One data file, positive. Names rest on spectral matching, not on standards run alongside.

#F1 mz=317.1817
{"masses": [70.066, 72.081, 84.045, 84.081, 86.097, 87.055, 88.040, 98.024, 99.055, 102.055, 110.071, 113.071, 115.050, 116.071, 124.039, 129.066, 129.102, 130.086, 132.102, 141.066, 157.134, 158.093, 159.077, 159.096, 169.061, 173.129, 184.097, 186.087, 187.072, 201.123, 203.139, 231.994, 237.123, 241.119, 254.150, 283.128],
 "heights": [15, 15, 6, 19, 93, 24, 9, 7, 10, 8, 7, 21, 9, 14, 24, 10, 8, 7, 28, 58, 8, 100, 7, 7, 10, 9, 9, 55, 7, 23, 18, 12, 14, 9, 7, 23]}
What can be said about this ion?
C13H25N4O5+; most likely C13H24N4O5 as [M+H]+. No structure assigned. Likely class: Polypeptides. RT = 48 s.
Peaks: m/z 254.150 C12H20N3O3+ (loss of CH5NO2) | m/z 241.119 C11H17N2O4+ (loss of C2H8N2O) | m/z 237.123 C12H17N2O3+ (loss of CH8N2O2) | m/z 203.139 C9H19N2O3+ (loss of C4H6N2O2) | m/z 201.123 C9H17N2O3+ (loss of C4H8N2O2) | m/z 187.072 C7H11N2O4+ (loss of C6H14N2O) | m/z 186.087 C7H12N3O3+ (loss of C6H13NO2) | m/z 184.097 C9H14NO3+ (loss of C4H11N3O2) | m/z 173.129 C8H17N2O2+ (loss of C5H8N2O3) | m/z 169.061 C7H9N2O3+ (loss of C6H16N2O2) | m/z 159.077 C6H11N2O3+ (loss of C7H14N2O2) | m/z 158.093 C6H12N3O2+ (loss of C7H13NO3) | m/z 157.134 C8H17N2O+ (loss of C5H8N2O4) | m/z 141.066 C6H9N2O2+ (loss of C7H16N2O3) | m/z 132.102 C6H14NO2+ (loss of C7H11N3O3) | m/z 130.086 C6H12NO2+ (loss of C7H13N3O3) | m/z 129.102 C6H13N2O+ (loss of C7H12N2O4) | m/z 129.066 C5H9N2O2+ (loss of C8H16N2O3) | m/z 124.039 C6H6NO2+ (loss of C7H19N3O3) | m/z 116.071 C5H10NO2+ | m/z 115.050 C4H7N2O2+ | m/z 113.071 C5H9N2O+ | m/z 110.071 C5H8N3+ | m/z 102.055 C4H8NO2+ | m/z 99.055 C4H7N2O+ | m/z 98.024 C4H4NO2+ | m/z 88.040 C3H6NO2+ | m/z 87.055 C3H7N2O+ | m/z 86.097 C5H12N+ | m/z 84.081 C5H10N+ | m/z 84.045 C4H6NO+ | m/z 72.081 C4H10N+ | m/z 70.066 C4H8N+
Chance of each structure for C13H24N4O5 [M+H]+: Asn-Ala-Ile, CCC(C)C(NC(=O)C(C)NC(=O)C(N)CC(N)=O)C(=O)O: 0.11 | Asn-Ala-Leu, CC(C)CC(NC(=O)C(C)NC(=O)C(N)CC(N)=O)C(=O)O: 0.11 | something else: 0.78

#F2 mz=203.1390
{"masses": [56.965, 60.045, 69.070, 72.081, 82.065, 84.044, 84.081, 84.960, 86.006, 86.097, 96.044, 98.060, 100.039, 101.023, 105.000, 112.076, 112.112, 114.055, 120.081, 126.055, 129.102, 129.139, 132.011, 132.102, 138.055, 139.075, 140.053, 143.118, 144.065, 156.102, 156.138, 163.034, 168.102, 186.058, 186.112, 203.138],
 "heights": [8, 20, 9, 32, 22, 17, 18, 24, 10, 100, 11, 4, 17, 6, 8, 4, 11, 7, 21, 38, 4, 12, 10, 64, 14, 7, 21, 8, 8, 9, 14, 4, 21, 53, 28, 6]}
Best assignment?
Composition C9H19N2O3+; not identified further. May be an in-source fragment of F1. RT = 49 s.
Peaks: m/z 203.138 C9H19N2O3+ (precursor) | m/z 186.112 C9H16NO3+ (loss of NH3) | m/z 168.102 C9H14NO2+ (loss of H2O + NH3) | m/z 156.102 C8H14NO2+ (loss of CH5NO) | m/z 144.065 C6H10NO3+ (loss of C3H9N) | m/z 143.118 C7H15N2O+ (loss of C2H4O2) | m/z 139.075 C8H11O2+ (loss of CH8N2O) | m/z 132.102 C6H14NO2+ (loss of C3H5NO) | m/z 129.139 C7H17N2+ (loss of C2H2O3) | m/z 126.055 C6H8NO2+ (loss of C3H11NO) | m/z 120.081 C8H10N+ (loss of CH9NO3) | m/z 114.055 C5H8NO2+ (loss of C4H11NO) | m/z 112.112 C7H14N+ (loss of C2H5NO3) | m/z 101.023 C4H5O3+ (loss of C5H14N2) | m/z 100.039 C4H6NO2+ (loss of C5H13NO) | m/z 96.044 C5H6NO+ (loss of C4H13NO2) | m/z 86.097 C5H12N+ (loss of C4H7NO3) | m/z 84.081 C5H10N+ (loss of C4H9NO3) | m/z 84.044 C4H6NO+ (loss of C5H13NO2) | m/z 82.065 C5H8N+ (loss of C4H11NO3) | m/z 72.081 C4H10N+ (loss of C5H9NO3) | m/z 69.070 C5H9+ (loss of C4H10N2O3) | m/z 60.045 C2H6NO+ (loss of C7H13NO2)

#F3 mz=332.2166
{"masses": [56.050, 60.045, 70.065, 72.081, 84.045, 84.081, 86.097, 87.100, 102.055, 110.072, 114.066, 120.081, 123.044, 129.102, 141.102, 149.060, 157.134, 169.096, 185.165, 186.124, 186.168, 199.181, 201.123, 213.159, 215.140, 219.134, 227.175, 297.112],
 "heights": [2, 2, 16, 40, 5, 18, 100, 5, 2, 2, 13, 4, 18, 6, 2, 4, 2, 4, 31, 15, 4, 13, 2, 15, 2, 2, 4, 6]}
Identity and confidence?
C15H30N3O5+; most likely C15H29N3O5 as [M+H]+. No structure assigned. RT = 51 s.
Peaks: m/z 213.159 C11H21N2O2+ (loss of C4H9NO3) | m/z 199.181 C11H23N2O+ (loss of C4H7NO4) | m/z 186.124 C8H16N3O2+ (loss of C7H14O3) | m/z 185.165 C10H21N2O+ (loss of C5H9NO4) | m/z 149.060 C9H9O2+ (loss of C6H21N3O3) | m/z 129.102 C6H13N2O+ | m/z 123.044 C7H7O2+ | m/z 114.066 C4H8N3O+ | m/z 86.097 C5H12N+ | m/z 84.081 C5H10N+ | m/z 84.045 C4H6NO+ | m/z 72.081 C4H10N+ | m/z 70.065 C4H8N+
Chance of each structure for C15H29N3O5 [M+H]+: Leu-Val-Thr, CC(C)CC(N)C(=O)NC(C(=O)NC(C(=O)O)C(C)O)C(C)C: 0.09 | Ile-Val-Thr, CCC(C)C(N)C(=O)NC(C(=O)NC(C(=O)O)C(C)O)C(C)C: 0.03 | something else: 0.88

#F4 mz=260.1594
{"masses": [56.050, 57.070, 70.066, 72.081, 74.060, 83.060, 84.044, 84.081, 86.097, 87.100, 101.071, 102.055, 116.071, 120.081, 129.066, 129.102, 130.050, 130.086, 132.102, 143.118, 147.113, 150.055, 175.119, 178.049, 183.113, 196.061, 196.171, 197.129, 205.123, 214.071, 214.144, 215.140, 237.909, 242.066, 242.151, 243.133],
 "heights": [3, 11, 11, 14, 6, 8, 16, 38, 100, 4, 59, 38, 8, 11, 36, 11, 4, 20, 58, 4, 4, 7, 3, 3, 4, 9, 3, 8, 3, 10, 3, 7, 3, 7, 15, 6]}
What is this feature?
C11H22N3O4+; most likely C11H21N3O4 as [M+H]+. No structure assigned. RT = 52 s.
Peaks: m/z 243.133 C11H19N2O4+ (loss of NH3) | m/z 242.151 C11H20N3O3+ (loss of H2O) | m/z 215.140 C10H19N2O3+ (loss of CH3NO) | m/z 197.129 C10H17N2O2+ (loss of CH5NO2) | m/z 183.113 C9H15N2O2+ (loss of C2H7NO2) | m/z 150.055 C8H8NO2+ (loss of C3H14N2O2) | m/z 147.113 C6H15N2O2+ (loss of C5H7NO2) | m/z 132.102 C6H14NO2+ (loss of C5H8N2O2) | m/z 130.086 C6H12NO2+ (loss of C5H10N2O2) | m/z 129.102 C6H13N2O+ (loss of C5H9NO3) | m/z 129.066 C5H9N2O2+ (loss of C6H13NO2) | m/z 120.081 C8H10N+ (loss of C3H12N2O4) | m/z 116.071 C5H10NO2+ (loss of C6H12N2O2) | m/z 102.055 C4H8NO2+ (loss of C7H14N2O2) | m/z 101.071 C4H9N2O+ (loss of C7H13NO3) | m/z 86.097 C5H12N+ (loss of C6H10N2O4) | m/z 84.081 C5H10N+ (loss of C6H12N2O4) | m/z 84.044 C4H6NO+ (loss of C7H16N2O3) | m/z 83.060 C4H7N2+ (loss of C7H15NO4) | m/z 74.060 C3H8NO+ (loss of C8H14N2O3) | m/z 72.081 C4H10N+ (loss of C7H12N2O4) | m/z 70.066 C4H8N+ (loss of C7H14N2O4) | m/z 57.070 C4H9+

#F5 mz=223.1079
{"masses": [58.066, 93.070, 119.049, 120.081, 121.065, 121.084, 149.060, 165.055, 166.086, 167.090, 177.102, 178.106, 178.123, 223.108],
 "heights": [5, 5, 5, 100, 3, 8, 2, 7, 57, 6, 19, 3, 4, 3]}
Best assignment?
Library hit: Glycyl-L-phenylalanine; C11H14N2O3; [M+H]+; N(C(=O)CN)C(Cc1ccccc1)C(=O)O. RT = 53 s.
Peaks: m/z 223.108 C11H15N2O3+ (precursor) | m/z 177.102 C10H13N2O+ (loss of CH2O2) | m/z 166.086 C9H12NO2+ (piece *NC(Cc1ccccc1)C(=O)O) | m/z 165.055 C9H9O3+ (loss of C2H6N2) | m/z 149.060 C9H9O2+ (piece *C(Cc1ccccc1)C(=O)O) | m/z 121.065 C8H9O+ (loss of C3H6N2O2) | m/z 120.081 C8H10N+ phenylalanine immonium | m/z 119.049 C8H7O+ (loss of C3H8N2O2) | m/z 93.070 C7H9+ (piece *Cc1ccccc1) | m/z 58.066 C3H8N+ (loss of C8H7NO3)

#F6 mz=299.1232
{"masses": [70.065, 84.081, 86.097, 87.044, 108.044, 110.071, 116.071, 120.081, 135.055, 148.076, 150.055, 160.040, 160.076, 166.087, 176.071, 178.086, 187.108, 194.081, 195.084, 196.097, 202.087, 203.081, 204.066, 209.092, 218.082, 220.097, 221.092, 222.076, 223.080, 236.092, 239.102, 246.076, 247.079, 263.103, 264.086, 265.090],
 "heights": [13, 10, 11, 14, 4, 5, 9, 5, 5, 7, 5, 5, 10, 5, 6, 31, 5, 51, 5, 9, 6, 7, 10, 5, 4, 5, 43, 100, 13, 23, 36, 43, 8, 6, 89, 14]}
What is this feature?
Best ion formula, uncertain: C13H19N2O6+. RT = 54 s.
Peaks: m/z 264.086 C13H14NO5+ (loss of H2O + NH3) | m/z 263.103 C13H15N2O4+ (loss of 2 H2O) | m/z 246.076 C13H12NO4+ (loss of 2 H2O + NH3) | m/z 239.102 C11H15N2O4+ (loss of C2H4O2) | m/z 236.092 C12H14NO4+ (loss of CH5NO2) | m/z 222.076 C11H12NO4+ (loss of C2H7NO2) | m/z 221.092 C11H13N2O3+ (loss of C2H6O3) | m/z 220.097 C12H14NO3+ (loss of CH5NO3) | m/z 218.082 C12H12NO3+ (loss of CH7NO3) | m/z 209.092 C10H13N2O3+ (loss of C3H6O3) | m/z 204.066 C11H10NO3+ (loss of C2H9NO3) | m/z 203.081 C11H11N2O2+ (loss of C2H8O4) | m/z 202.087 C12H12NO2+ (loss of CH7NO4) | m/z 196.097 C10H14NO3+ (loss of C3H5NO3) | m/z 194.081 C10H12NO3+ (loss of C3H7NO3) | m/z 187.108 C8H15N2O3+ (loss of C5H4O3) | m/z 178.086 C10H12NO2+ (loss of C3H7NO4) | m/z 176.071 C10H10NO2+ (loss of C3H9NO4) | m/z 166.087 C9H12NO2+ (loss of C4H7NO4) | m/z 160.076 C10H10NO+ (loss of C3H9NO5) | m/z 160.040 C9H6NO2+ (loss of C4H13NO4) | m/z 150.055 C8H8NO2+ (loss of C5H11NO4) | m/z 148.076 C9H10NO+ (loss of C4H9NO5) | m/z 135.055 C7H7N2O+ (loss of C6H12O5) | m/z 120.081 C8H10N+ (loss of C5H9NO6) | m/z 116.071 C5H10NO2+ (loss of C8H9NO4) | m/z 108.044 C6H6NO+ (loss of C7H13NO5) | m/z 87.044 C4H7O2+ | m/z 86.097 C5H12N+ | m/z 84.081 C5H10N+ | m/z 70.065 C4H8N+
Chance of each structure for C13H15NO6 [M+NH4]+: O=C(O)CCc1cc(O)c2n(c1=O)C(C(=O)O)CCC2: 0.16 | something else: 0.84

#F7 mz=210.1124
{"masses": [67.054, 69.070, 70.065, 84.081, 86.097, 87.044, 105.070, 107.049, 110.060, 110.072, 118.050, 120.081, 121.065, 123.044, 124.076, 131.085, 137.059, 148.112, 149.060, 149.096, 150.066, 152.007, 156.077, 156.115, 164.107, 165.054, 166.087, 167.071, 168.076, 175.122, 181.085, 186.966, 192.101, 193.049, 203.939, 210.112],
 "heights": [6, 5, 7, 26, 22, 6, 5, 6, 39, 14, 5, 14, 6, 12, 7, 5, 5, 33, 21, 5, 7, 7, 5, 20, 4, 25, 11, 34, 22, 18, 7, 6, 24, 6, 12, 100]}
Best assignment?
Composition C11H16NO3+; not identified further. RT = 56 s.
Peaks: m/z 210.112 C11H16NO3+ (precursor) | m/z 192.101 C11H14NO2+ (loss of H2O) | m/z 181.085 C10H13O3+ (loss of CH3N) | m/z 167.071 C9H11O3+ (loss of C2H5N) | m/z 166.087 C9H12NO2+ (loss of C2H4O) | m/z 165.054 C9H9O3+ (loss of C2H7N) | m/z 164.107 C10H14NO+ (loss of CH2O2) | m/z 149.096 C10H13O+ (loss of CH3NO2) | m/z 149.060 C9H9O2+ (loss of C2H7NO) | m/z 148.112 C10H14N+ (loss of CH2O3) | m/z 137.059 C8H9O2+ (loss of C3H7NO) | m/z 131.085 C10H11+ (loss of CH5NO3) | m/z 124.076 C7H10NO+ (loss of C4H6O2) | m/z 123.044 C7H7O2+ (loss of C4H9NO) | m/z 121.065 C8H9O+ (loss of C3H7NO2) | m/z 120.081 C8H10N+ (loss of C3H6O3) | m/z 118.050 C4H8NO3+ (loss of C7H8) | m/z 110.060 C6H8NO+ (loss of C5H8O2) | m/z 107.049 C7H7O+ (loss of C4H9NO2) | m/z 105.070 C8H9+ (loss of C3H7NO3) | m/z 87.044 C4H7O2+ (loss of C7H9NO) | m/z 86.097 C5H12N+ (loss of C6H4O3) | m/z 84.081 C5H10N+ (loss of C6H6O3) | m/z 70.065 C4H8N+ (loss of C7H8O3) | m/z 69.070 C5H9+ (loss of C6H7NO3) | m/z 67.054 C5H7+ (loss of C6H9NO3)

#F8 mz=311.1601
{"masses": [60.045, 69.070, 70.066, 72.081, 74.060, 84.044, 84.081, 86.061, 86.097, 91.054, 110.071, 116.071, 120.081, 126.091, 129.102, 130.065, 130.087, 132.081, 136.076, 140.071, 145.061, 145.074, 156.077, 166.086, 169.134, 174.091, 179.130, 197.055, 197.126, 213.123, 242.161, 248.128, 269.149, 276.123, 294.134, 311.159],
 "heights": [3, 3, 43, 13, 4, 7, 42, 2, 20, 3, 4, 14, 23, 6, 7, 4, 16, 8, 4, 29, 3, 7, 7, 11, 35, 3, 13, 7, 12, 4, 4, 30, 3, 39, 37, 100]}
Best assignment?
Best ion formula, uncertain: C15H23N2O5+. RT = 56 s.
Peaks: m/z 311.159 C15H23N2O5+ (precursor) | m/z 294.134 C15H20NO5+ (loss of NH3) | m/z 276.123 C15H18NO4+ (loss of H2O + NH3) | m/z 269.149 C13H21N2O4+ (loss of C2H2O) | m/z 248.128 C14H18NO3+ (loss of CH5NO2) | m/z 213.123 C10H17N2O3+ (loss of C5H6O2) | m/z 197.055 C8H9N2O4+ (loss of C7H14O) | m/z 179.130 C11H17NO+• | m/z 174.091 C11H12NO+ (loss of C4H11NO4) | m/z 169.134 C9H17N2O+ (loss of C6H6O4) | m/z 166.086 C9H12NO2+ (loss of C6H11NO3) | m/z 145.061 C5H9N2O3+ (loss of C10H14O2) | m/z 140.071 C7H10NO2+ (loss of C8H13NO3) | m/z 136.076 C8H10NO+ (loss of C7H13NO4) | m/z 132.081 C9H10N+ (loss of C6H13NO5) | m/z 130.087 C6H12NO2+ (loss of C9H11NO3) | m/z 130.065 C9H8N+ (loss of C6H15NO5) | m/z 129.102 C6H13N2O+ (loss of C9H10O4) | m/z 126.091 C7H12NO+ (loss of C8H11NO4) | m/z 120.081 C8H10N+ (loss of C7H13NO5) | m/z 116.071 C5H10NO2+ (loss of C10H13NO3) | m/z 91.054 C7H7+ | m/z 86.097 C5H12N+ | m/z 86.061 C4H8NO+ | m/z 84.081 C5H10N+ | m/z 84.044 C4H6NO+ | m/z 74.060 C3H8NO+ | m/z 72.081 C4H10N+ | m/z 70.066 C4H8N+ | m/z 69.070 C5H9+ | m/z 60.045 C2H6NO+

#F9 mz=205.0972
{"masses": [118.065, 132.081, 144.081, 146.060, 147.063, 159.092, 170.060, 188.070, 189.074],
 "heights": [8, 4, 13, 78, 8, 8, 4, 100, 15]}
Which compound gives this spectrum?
[M+H]+, C11H12N2O2, c1[nH]c2ccccc2c1CC(N)C(=O)O, Tryptophan [level 2] Ambiguous: O=C(O)CNCc1c[nH]c2ccccc12 fits too. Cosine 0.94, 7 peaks. RT = 57 s.
Peaks: m/z 188.070 C11H10NO2+ (loss of NH3) | m/z 170.060 C11H8NO+ (loss of H2O + NH3) | m/z 159.092 C10H11N2+ (loss of CH2O2) | m/z 146.060 C9H8NO+ (loss of C2H5NO) | m/z 144.081 C10H10N+ (loss of CH3NO2) | m/z 132.081 C9H10N+ (loss of C2H3NO2) | m/z 118.065 C8H8N+ (loss of C3H5NO2)

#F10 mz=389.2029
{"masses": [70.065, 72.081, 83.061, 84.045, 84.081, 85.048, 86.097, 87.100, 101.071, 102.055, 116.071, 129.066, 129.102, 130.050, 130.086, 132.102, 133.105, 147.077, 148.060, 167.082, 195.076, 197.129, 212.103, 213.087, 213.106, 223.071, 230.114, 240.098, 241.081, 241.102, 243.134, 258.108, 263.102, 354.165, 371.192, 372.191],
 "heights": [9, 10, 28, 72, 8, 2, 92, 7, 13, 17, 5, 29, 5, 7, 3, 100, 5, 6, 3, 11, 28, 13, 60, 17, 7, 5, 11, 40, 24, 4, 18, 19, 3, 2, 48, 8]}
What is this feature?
C16H29N4O7+; most likely C16H28N4O7 as [M+H]+. No structure assigned. Likely class: Carboxylic acids and derivatives. RT = 59 s.
Peaks: m/z 371.192 C16H27N4O6+ (loss of H2O) | m/z 258.108 C10H16N3O5+ (loss of C6H13NO2) | m/z 243.134 C11H19N2O4+ (loss of C5H10N2O3) | m/z 241.081 C10H13N2O5+ (loss of C6H16N2O2) | m/z 240.098 C10H14N3O4+ (loss of C6H15NO3) | m/z 230.114 C9H16N3O4+ (loss of C7H13NO3) | m/z 213.087 C9H13N2O4+ (loss of C7H16N2O3) | m/z 212.103 C9H14N3O3+ (loss of C7H15NO4) | m/z 197.129 C10H17N2O2+ (loss of C6H12N2O5) | m/z 195.076 C9H11N2O3+ (loss of C7H18N2O4) | m/z 167.082 C8H11N2O2+ | m/z 147.077 C5H11N2O3+ | m/z 132.102 C6H14NO2+ | m/z 130.050 C5H8NO3+ | m/z 129.102 C6H13N2O+ | m/z 129.066 C5H9N2O2+ | m/z 116.071 C5H10NO2+ | m/z 102.055 C4H8NO2+ | m/z 101.071 C4H9N2O+ | m/z 86.097 C5H12N+ | m/z 84.081 C5H10N+ | m/z 84.045 C4H6NO+ | m/z 83.061 C4H7N2+ | m/z 72.081 C4H10N+ | m/z 70.065 C4H8N+
Chance of each structure for C16H28N4O7 [M+H]+: Gln-Glu-Leu, CC(C)CC(NC(=O)C(CCC(=O)O)NC(=O)C(N)CCC(N)=O)C(=O)O: 0.34 | Gln-Glu-Ile, CCC(C)C(NC(=O)C(CCC(=O)O)NC(=O)C(N)CCC(N)=O)C(=O)O: 0.09 | Glu-Gln-Leu, CC(C)CC(NC(=O)C(CCC(N)=O)NC(=O)C(N)CCC(=O)O)C(=O)O: 0.08 | something else: 0.49

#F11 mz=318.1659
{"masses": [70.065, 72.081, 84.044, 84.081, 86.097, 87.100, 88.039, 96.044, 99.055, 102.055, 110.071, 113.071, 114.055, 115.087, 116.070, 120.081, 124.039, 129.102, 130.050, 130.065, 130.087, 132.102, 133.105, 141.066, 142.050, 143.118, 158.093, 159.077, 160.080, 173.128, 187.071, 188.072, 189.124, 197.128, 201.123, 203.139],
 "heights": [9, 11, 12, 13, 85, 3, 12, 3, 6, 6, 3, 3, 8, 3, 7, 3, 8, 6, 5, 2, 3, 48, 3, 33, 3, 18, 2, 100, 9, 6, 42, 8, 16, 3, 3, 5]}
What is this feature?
C13H24N3O6+; most likely C13H23N3O6 as [M+H]+. No structure assigned. RT = 59 s.
Peaks: m/z 203.139 C9H19N2O3+ (loss of C4H5NO3) | m/z 189.124 C8H17N2O3+ (loss of C5H7NO3) | m/z 187.071 C7H11N2O4+ (loss of C6H13NO2) | m/z 173.128 C8H17N2O2+ (loss of C5H7NO4) | m/z 159.077 C6H11N2O3+ (loss of C7H13NO3) | m/z 143.118 C7H15N2O+ (loss of C6H9NO5) | m/z 141.066 C6H9N2O2+ (loss of C7H15NO4) | m/z 132.102 C6H14NO2+ (loss of C7H10N2O4) | m/z 130.050 C5H8NO3+ (loss of C8H16N2O3) | m/z 129.102 C6H13N2O+ (loss of C7H11NO5) | m/z 124.039 C6H6NO2+ (loss of C7H18N2O4) | m/z 116.070 C5H10NO2+ | m/z 114.055 C5H8NO2+ | m/z 102.055 C4H8NO2+ | m/z 99.055 C4H7N2O+ | m/z 88.039 C3H6NO2+ | m/z 86.097 C5H12N+ | m/z 84.081 C5H10N+ | m/z 84.044 C4H6NO+ | m/z 72.081 C4H10N+ | m/z 70.065 C4H8N+
Chance of each structure for C13H23N3O6 [M+H]+: Glu-Gly-Leu, CC(C)CC(NC(=O)CNC(=O)C(N)CCC(=O)O)C(=O)O: 0.16 | Glu-Gly-Ile, CCC(C)C(NC(=O)CNC(=O)C(N)CCC(=O)O)C(=O)O: 0.08 | something else: 0.76

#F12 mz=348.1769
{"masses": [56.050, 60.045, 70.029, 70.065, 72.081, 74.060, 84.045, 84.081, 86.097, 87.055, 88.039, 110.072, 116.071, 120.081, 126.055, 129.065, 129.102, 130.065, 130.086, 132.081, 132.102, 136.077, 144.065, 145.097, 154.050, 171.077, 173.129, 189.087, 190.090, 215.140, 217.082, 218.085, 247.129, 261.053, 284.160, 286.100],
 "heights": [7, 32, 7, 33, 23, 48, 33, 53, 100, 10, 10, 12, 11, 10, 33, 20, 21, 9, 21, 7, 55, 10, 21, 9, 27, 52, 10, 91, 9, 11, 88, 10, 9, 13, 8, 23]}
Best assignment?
C14H26N3O7+; most likely C14H25N3O7 as [M+H]+. No structure assigned. RT = 59 s.
Peaks: m/z 284.160 C13H22N3O4+ (loss of CH2O2 + H2O) | m/z 247.129 C10H19N2O5+ (loss of C4H7NO2) | m/z 217.082 C8H13N2O5+ (loss of C6H13NO2) | m/z 215.140 C10H19N2O3+ (loss of C4H7NO4) | m/z 189.087 C7H13N2O4+ (loss of C7H13NO3) | m/z 173.129 C8H17N2O2+ (loss of C6H9NO5) | m/z 171.077 C7H11N2O3+ (loss of C7H15NO4) | m/z 154.050 C7H8NO3+ (loss of C7H18N2O4) | m/z 145.097 C6H13N2O2+ | m/z 144.065 C6H10NO3+ | m/z 136.077 C8H10NO+ | m/z 132.102 C6H14NO2+ | m/z 132.081 C9H10N+ | m/z 130.086 C6H12NO2+ | m/z 130.065 C9H8N+ | m/z 129.102 C6H13N2O+ | m/z 129.065 C5H9N2O2+ | m/z 126.055 C6H8NO2+ | m/z 120.081 C8H10N+ | m/z 116.071 C5H10NO2+ | m/z 110.072 C5H8N3+ | m/z 88.039 C3H6NO2+ | m/z 87.055 C3H7N2O+ | m/z 86.097 C5H12N+ | m/z 84.081 C5H10N+ | m/z 84.045 C4H6NO+ | m/z 74.060 C3H8NO+ | m/z 72.081 C4H10N+ | m/z 70.065 C4H8N+ | m/z 70.029 C3H4NO+ | m/z 60.045 C2H6NO+ | m/z 56.050 C3H6N+

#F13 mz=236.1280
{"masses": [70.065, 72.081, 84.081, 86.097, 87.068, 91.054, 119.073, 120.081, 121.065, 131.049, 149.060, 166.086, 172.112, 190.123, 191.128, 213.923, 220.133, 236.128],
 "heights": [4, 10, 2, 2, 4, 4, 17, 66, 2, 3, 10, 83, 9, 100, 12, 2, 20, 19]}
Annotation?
C13H18NO3+; most likely C13H17NO3 as [M+H]+. No structure assigned. RT = 60 s.
Peaks: m/z 236.128 C13H18NO3+ (precursor) | m/z 190.123 C12H16NO+ (loss of CH2O2) | m/z 172.112 C12H14N+ (loss of CH2O2 + H2O) | m/z 166.086 C9H12NO2+ (loss of C4H6O) | m/z 149.060 C9H9O2+ (loss of C4H9NO) | m/z 120.081 C8H10N+ (loss of C5H8O3) | m/z 119.073 C8H9N+• | m/z 72.081 C4H10N+ (loss of C9H8O3) | m/z 70.065 C4H8N+ (loss of C9H10O3)
Chance of each structure for C13H17NO3 [M+H]+: 2-(2-methylpropanoylamino)-3-phenylpropanoic acid, CC(C)C(=O)NC(Cc1ccccc1)C(=O)O: 0.08 | CC(=O)C(C)NC(Cc1ccccc1)C(=O)O (in silico): 0.06 | Phe-C4:0, CCCC(=O)NC(Cc1ccccc1)C(=O)O: 0.05 | something else: 0.81

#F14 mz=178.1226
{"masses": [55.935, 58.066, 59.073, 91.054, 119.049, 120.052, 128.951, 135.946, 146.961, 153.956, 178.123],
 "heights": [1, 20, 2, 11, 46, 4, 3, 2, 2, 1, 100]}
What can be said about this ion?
Composition C11H16NO+; not identified further. Likely class: Benzene and substituted derivatives. RT = 61 s.
Peaks: m/z 178.123 C11H16NO+ (precursor) | m/z 119.049 C8H7O+ (loss of C3H9N) | m/z 91.054 C7H7+ (loss of C4H9NO) | m/z 58.066 C3H8N+ (loss of C8H8O)
Chance of each structure for C11H16NO [M]+: (3-formylphenyl)methyl-trimethylazanium, C[N+](C)(C)Cc1cccc(C=O)c1: 0.18 | (2-formylphenyl)methyl-trimethylazanium, C[N+](C)(C)Cc1ccccc1C=O: 0.18 | trimethyl(phenacyl)azanium, C[N+](C)(C)CC(=O)c1ccccc1: 0.16 | (4-formylphenyl)methyl-trimethylazanium, C[N+](C)(C)Cc1ccc(C=O)cc1: 0.04 | something else: 0.44

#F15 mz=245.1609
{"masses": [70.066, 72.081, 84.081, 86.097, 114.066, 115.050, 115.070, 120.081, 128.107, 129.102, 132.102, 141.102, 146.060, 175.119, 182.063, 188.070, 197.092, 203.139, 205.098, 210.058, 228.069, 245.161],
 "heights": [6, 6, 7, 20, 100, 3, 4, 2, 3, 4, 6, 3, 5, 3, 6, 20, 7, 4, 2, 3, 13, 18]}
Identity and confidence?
C10H21N4O3+; most likely C10H20N4O3 as [M+H]+. No structure assigned. Likely class: Carboxylic acids and derivatives. RT = 62 s.
Peaks: m/z 245.161 C10H21N4O3+ (precursor) | m/z 132.102 C6H14NO2+ (loss of C4H7N3O) | m/z 114.066 C4H8N3O+ (loss of C6H13NO2) | m/z 86.097 C5H12N+ (loss of C5H9N3O3) | m/z 84.081 C5H10N+ (loss of C5H11N3O3) | m/z 72.081 C4H10N+ (loss of C6H11N3O3) | m/z 70.066 C4H8N+ (loss of C6H13N3O3)
Chance of each structure for C10H20N4O3 [M+H]+: CCC(C)C(NC(=O)CN(C)C(=N)N)C(=O)O: 0.16 | CC(C)CC(NC(=O)CN(C)C(=N)N)C(=O)O: 0.11 | something else: 0.73

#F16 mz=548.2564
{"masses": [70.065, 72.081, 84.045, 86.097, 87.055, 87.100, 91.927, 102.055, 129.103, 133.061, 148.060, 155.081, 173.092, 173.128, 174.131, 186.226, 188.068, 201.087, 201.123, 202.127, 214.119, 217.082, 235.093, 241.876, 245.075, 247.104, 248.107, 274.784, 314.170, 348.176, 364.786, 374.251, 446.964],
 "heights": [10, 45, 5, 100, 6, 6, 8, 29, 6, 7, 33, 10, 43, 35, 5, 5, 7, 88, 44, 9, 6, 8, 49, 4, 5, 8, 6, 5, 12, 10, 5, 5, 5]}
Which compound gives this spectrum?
C22H38N5O11+; most likely C22H37N5O11 as [M+H]+. No structure assigned. RT = 64 s.
Peaks: m/z 348.176 C14H26N3O7+ | m/z 314.170 C14H24N3O5+ | m/z 248.107 C17H14NO+ | m/z 247.104 C8H15N4O5+ | m/z 235.093 C8H15N2O6+ | m/z 217.082 C8H13N2O5+ | m/z 214.119 C9H16N3O3+ | m/z 201.123 C9H17N2O3+ | m/z 201.087 C8H13N2O4+ | m/z 173.128 C8H17N2O2+ | m/z 173.092 C7H13N2O3+ | m/z 155.081 C7H11N2O2+ | m/z 148.060 C5H10NO4+ | m/z 133.061 C4H9N2O3+ | m/z 129.103 C6H13N2O+ | m/z 102.055 C4H8NO2+ | m/z 87.055 C3H7N2O+ | m/z 86.097 C5H12N+ | m/z 84.045 C4H6NO+ | m/z 72.081 C4H10N+ | m/z 70.065 C4H8N+

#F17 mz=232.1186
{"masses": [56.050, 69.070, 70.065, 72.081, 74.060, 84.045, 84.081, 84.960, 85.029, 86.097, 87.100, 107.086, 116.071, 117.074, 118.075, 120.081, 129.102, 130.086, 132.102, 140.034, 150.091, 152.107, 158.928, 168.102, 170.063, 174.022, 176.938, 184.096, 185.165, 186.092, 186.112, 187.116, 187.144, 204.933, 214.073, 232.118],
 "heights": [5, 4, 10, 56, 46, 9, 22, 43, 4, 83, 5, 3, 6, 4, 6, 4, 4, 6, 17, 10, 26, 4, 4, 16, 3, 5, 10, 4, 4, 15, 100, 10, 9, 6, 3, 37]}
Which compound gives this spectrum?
C10H18NO5+; most likely C10H17NO5 as [M+H]+. No structure assigned. Likely class: Carboxylic acids and derivatives. RT = 65 s.
Peaks: m/z 232.118 C10H18NO5+ (precursor) | m/z 186.112 C9H16NO3+ (loss of CH2O2) | m/z 168.102 C9H14NO2+ (loss of CH2O2 + H2O) | m/z 150.091 C9H12NO+ (loss of CH6O4) | m/z 132.102 C6H14NO2+ (loss of C4H4O3) | m/z 130.086 C6H12NO2+ (loss of C4H6O3) | m/z 120.081 C8H10N+ (loss of C2H8O5) | m/z 116.071 C5H10NO2+ (loss of C5H8O3) | m/z 86.097 C5H12N+ (loss of C5H6O5) | m/z 84.081 C5H10N+ (loss of C5H8O5) | m/z 84.045 C4H6NO+ (loss of C6H12O4) | m/z 74.060 C3H8NO+ (loss of C7H10O4) | m/z 72.081 C4H10N+ (loss of C6H8O5) | m/z 70.065 C4H8N+ (loss of C6H10O5) | m/z 56.050 C3H6N+ (loss of C7H12O5)

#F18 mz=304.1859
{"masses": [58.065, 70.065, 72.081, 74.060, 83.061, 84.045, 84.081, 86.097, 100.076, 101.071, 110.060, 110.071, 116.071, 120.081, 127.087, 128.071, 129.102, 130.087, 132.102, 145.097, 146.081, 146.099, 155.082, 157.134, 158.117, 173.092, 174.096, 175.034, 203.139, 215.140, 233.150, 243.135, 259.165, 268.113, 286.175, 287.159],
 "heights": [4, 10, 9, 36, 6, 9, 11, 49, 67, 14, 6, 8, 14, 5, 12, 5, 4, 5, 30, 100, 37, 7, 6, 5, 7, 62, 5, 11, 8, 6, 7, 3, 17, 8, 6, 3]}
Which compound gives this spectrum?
C13H26N3O5+; most likely C13H25N3O5 as [M+H]+. No structure assigned. RT = 65 s.
Peaks: m/z 286.175 C13H24N3O4+ (loss of H2O) | m/z 259.165 C12H23N2O4+ (loss of CH3NO) | m/z 233.150 C10H21N2O4+ (loss of C3H5NO) | m/z 215.140 C10H19N2O3+ (loss of C3H7NO2) | m/z 203.139 C9H19N2O3+ (loss of C4H7NO2) | m/z 175.034 C5H7N2O5+ (loss of C8H19N) | m/z 173.092 C7H13N2O3+ (loss of C6H13NO2) | m/z 158.117 C8H16NO2+ (loss of C5H10N2O3) | m/z 157.134 C8H17N2O+ (loss of C5H9NO4) | m/z 155.082 C7H11N2O2+ (loss of C6H15NO3) | m/z 146.081 C6H12NO3+ (loss of C7H14N2O2) | m/z 145.097 C6H13N2O2+ (loss of C7H13NO3) | m/z 132.102 C6H14NO2+ (loss of C7H12N2O3) | m/z 130.087 C6H12NO2+ (loss of C7H14N2O3) | m/z 129.102 C6H13N2O+ (loss of C7H13NO4) | m/z 128.071 C6H10NO2+ (loss of C7H16N2O3) | m/z 127.087 C6H11N2O+ (loss of C7H15NO4) | m/z 120.081 C8H10N+ (loss of C5H16N2O5) | m/z 116.071 C5H10NO2+ (loss of C8H16N2O3) | m/z 110.071 C5H8N3+ (loss of C8H18O5) | m/z 110.060 C6H8NO+ (loss of C7H18N2O4) | m/z 101.071 C4H9N2O+ | m/z 100.076 C5H10NO+ | m/z 86.097 C5H12N+ | m/z 84.081 C5H10N+ | m/z 84.045 C4H6NO+ | m/z 83.061 C4H7N2+ | m/z 74.060 C3H8NO+ | m/z 72.081 C4H10N+ | m/z 70.065 C4H8N+

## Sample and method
Organism or sample type: Mus musculus
Acquired on: Q Exactive
Study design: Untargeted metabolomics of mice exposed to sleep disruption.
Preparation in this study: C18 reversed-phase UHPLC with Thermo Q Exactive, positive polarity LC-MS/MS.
Run details: method: C18 reversed-phase UHPLC, positive mode, Q Exactive; strain: C57BL/6N; treatment: sleep disruption (group not specified)
Dataset: ONR MouseStudy
